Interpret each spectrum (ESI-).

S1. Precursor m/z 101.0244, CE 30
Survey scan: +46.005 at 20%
41.9986 18
56.9958 41
57.0346 100 C3H5O- (loss of CO2)
59.0138 14 C2H3O2- (loss of C2H2O)
73.0297 33 C3H5O2- (loss of CO)
73.0406 11
76.9497 9
101.0242 51 precursor
Ion formula C4H5O3-; adduct and structure open. Retention time: 6.1 min.

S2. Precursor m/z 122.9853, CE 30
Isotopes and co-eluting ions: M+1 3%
78.9590 100 O3P- (loss of C2H4O)
95.9617 6
122.9853 18 precursor
Likely formula C2H5O4P ([M-H]-, ion C2H4O4P-). Retention time: 6.1 min.
Possible structures for C2H5O4P [M-H]- (probability): phosphonoacetaldehyde, O=CCP(=O)(O)O 13%; none of these 87%

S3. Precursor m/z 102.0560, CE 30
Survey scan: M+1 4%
41.9985 1 CNO- (loss of C3H8O)
56.9958 3
57.0346 13 C3H5O- (loss of CH3NO)
58.0298 1 C2H4NO- (loss of C2H4O)
58.0379 1
59.0138 6 C2H3O2- (loss of C2H5N)
59.9673 1
73.0295 6 C3H5O2- (loss of CH3N)
73.0406 2
74.0247 1 C2H4NO2- (loss of C2H4)
84.0454 6 C4H6NO- (loss of H2O)
102.0560 100 precursor
Ion formula C4H8NO2-; adduct and structure open. Retention time: 6.1 min.

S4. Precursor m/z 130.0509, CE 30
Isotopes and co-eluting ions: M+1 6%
58.0299 7 C2H4NO- (loss of C3H4O2)
58.9939 13
70.0297 9 C3H4NO- (loss of C2H4O2)
85.0296 21 C4H5O2- (loss of CH3NO)
88.0407 12 C3H6NO2- (loss of C2H2O)
113.0357 19
114.0198 20 C4H4NO3- (loss of CH4)
128.0357 20
130.0509 100 precursor
Ion formula C5H8NO3-; adduct and structure open. Retention time: 6.1 min.

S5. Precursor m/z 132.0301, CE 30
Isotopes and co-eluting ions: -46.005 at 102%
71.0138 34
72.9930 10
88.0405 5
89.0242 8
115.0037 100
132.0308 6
Unknown. Retention time: 6.0 min.

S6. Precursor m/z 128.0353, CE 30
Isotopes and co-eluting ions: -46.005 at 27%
41.9985 10 CNO- (loss of C4H6O2)
58.9940 26
60.0062 6
85.0296 49 C4H5O2- (loss of HNCO)
99.9943 9
128.0353 100 precursor
Ion formula C5H6NO3-; adduct and structure open. Retention time: 6.0 min.

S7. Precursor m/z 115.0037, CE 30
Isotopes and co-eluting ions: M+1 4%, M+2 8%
41.9986 31
59.0135 20 C2H3O2- (loss of C2O2)
71.0139 100 C3H3O2- (loss of CO2)
112.0489 15
115.0038 27 precursor
Ion formula C4H3O4-; adduct and structure open. Retention time: 6.1 min.

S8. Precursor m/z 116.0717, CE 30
41.9986 11 CNO- (loss of C4H10O)
44.0141 3 CH2NO- (loss of C4H8O)
59.0139 15 C2H3O2- (loss of C3H7N)
60.9751 4
60.9931 14
71.0139 26 C3H3O2- (loss of C2H7N)
71.0502 11 C4H7O- (loss of CH3NO)
72.0455 20 C3H6NO- (loss of C2H4O)
72.9696 3
73.0295 61 C3H5O2- (loss of C2H5N)
74.0245 6 C2H4NO2- (loss of C3H6)
87.0452 5 C4H7O2- (loss of CH3N)
89.0145 7
90.0098 6
97.0293 5
98.0248 30
99.0088 8
99.9256 16
116.0717 100 precursor
Likely formula C5H11NO2 ([M-H]-, ion C5H10NO2-). Retention time: 6.0 min.

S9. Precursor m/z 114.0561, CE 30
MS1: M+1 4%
41.9985 3 CNO- (loss of C4H8O)
57.0346 1 C3H5O- (loss of C2H3NO)
59.0138 1 C2H3O2- (loss of C3H5N)
66.0349 1 C4H4N- (loss of CH4O2)
68.9957 4
69.0345 1 C4H5O- (loss of CH3NO)
70.0300 1 C3H4NO- (loss of C2H4O)
71.0139 10 C3H3O2- (loss of C2H5N)
71.0503 2 C4H7O- (loss of HNCO)
72.0090 1 C2H2NO2- (loss of C3H6)
85.0296 2 C4H5O2- (loss of CH3N)
86.0246 1 C3H4NO2- (loss of C2H4)
96.9695 1
97.0296 1 C5H5O2- (loss of NH3)
114.0561 100 precursor
Ion formula C5H8NO2-; adduct and structure open. Retention time: 6.1 min.

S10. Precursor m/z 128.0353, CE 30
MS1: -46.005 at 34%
41.9986 7 CNO- (loss of C4H6O2)
58.9939 15
68.9959 10
83.0504 6
84.0458 7 C4H6NO- (loss of CO2)
85.0295 34 C4H5O2- (loss of HNCO)
99.9940 9
128.0354 100 precursor
Ion formula C5H6NO3-; adduct and structure open. Retention time: 6.1 min.

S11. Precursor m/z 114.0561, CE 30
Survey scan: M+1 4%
41.9986 2 CNO- (loss of C4H8O)
57.0347 1 C3H5O- (loss of C2H3NO)
59.0139 1 C2H3O2- (loss of C3H5N)
66.0349 1 C4H4N- (loss of CH4O2)
68.9958 3
70.0299 1 C3H4NO- (loss of C2H4O)
71.0139 6 C3H3O2- (loss of C2H5N)
71.0503 2 C4H7O- (loss of HNCO)
72.0092 1 C2H2NO2- (loss of C3H6)
85.0295 2 C4H5O2- (loss of CH3N)
86.0248 1 C3H4NO2- (loss of C2H4)
95.9524 1
97.0298 1 C5H5O2- (loss of NH3)
114.0562 100 precursor
Ion formula C5H8NO2-; adduct and structure open. Retention time: 6.0 min.

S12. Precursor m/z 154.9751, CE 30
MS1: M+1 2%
78.9590 100 O3P- (loss of C2H4O3)
96.9695 14 H2O4P- (loss of C2H2O2)
154.9753 8 precursor
Likely formula C2H5O6P ([M-H]-, ion C2H4O6P-). Retention time: 6.1 min.
Possible structures for C2H5O6P [M-H]- (probability): 2-Phosphoglycolic Acid, O=C(O)COP(=O)(O)O 30%; dioxetan-3-yl dihydrogen phosphate, O=P(O)(O)OC1COO1 4%; [(1R)-1-hydroxy-2-oxoethyl] dihydrogen phosphate, O=CC(O)OP(=O)(O)O 4%; none of these 62%

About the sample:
Mass spectrometer: Thermo Orbitrap Exploris 120
This injection: run type: pooled QC; chromatography: HILIC; ACQUITY UPLC BEH Amide (150 x 2.1 mm, 1.7 μm); material: Tumor cells
Dataset: Comparative Untargeted Metabolomics of TIGAR-Knockout and Control HT29 CL.16E Cells
